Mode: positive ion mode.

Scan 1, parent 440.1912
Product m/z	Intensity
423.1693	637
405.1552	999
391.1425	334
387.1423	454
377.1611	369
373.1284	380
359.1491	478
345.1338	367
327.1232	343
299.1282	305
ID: Ion C21H30NO9+, likely [M+NH4]+ of C21H26O9; structure open. (p = 0.93). tR 313 s.
Peak formulas, by exact mass: 299.1282: C18H19O4+; 327.1232: C19H19O5+; 345.1338: C19H21O6+ (C2H9NO3 lost); 359.1491: C20H23O6+ (CH7NO3 lost); 373.1284: C20H21O7+ (CH9NO2 lost); 377.1611: C20H25O7+ (CH5NO2 lost); 405.1552: C21H25O8+ (H2O + NH3 lost)

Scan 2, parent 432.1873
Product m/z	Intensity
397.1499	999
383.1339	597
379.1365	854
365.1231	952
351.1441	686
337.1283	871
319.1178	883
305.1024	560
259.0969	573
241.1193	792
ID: Ion formula C19H30NO10+; adduct and structure open. (p = 0.96). tR 314 s.
Peak formulas, by exact mass: 305.1024: C16H17O6+; 319.1178: C17H19O6+; 337.1283: C17H21O7+ (C2H9NO3 lost); 351.1441: C18H23O7+ (CH7NO3 lost); 365.1231: C18H21O8+ (CH9NO2 lost); 383.1339: C18H23O9+ (CH7NO lost); 397.1499: C19H25O9+ (H2O + NH3 lost)

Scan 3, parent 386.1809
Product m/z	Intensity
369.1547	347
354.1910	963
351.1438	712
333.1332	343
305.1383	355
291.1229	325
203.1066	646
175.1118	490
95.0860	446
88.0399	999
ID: Ion formula C18H28NO8+; adduct and structure open. (p = 0.99). tR 315 s.
Peak formulas, by exact mass: 95.0860: C7H11+; 175.1118: C12H15O+; 203.1066: C13H15O2+; 291.1229: C16H19O5+ (C2H9NO3 lost); 305.1383: C17H21O5+ (CH7NO3 lost); 333.1332: C18H21O6+ (2 H2O + NH3 lost); 351.1438: C18H23O7+ (H2O + NH3 lost); 369.1547: C18H25O8+ (NH3 lost)

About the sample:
Source given for the study: environmental samples
Instrument: Q Exactive
Preparation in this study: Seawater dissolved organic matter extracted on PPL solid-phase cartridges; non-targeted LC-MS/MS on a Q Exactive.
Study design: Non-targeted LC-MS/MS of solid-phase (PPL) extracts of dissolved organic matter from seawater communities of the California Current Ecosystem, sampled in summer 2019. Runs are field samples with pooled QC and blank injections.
Extract: PPL solid-phase extraction
Setting: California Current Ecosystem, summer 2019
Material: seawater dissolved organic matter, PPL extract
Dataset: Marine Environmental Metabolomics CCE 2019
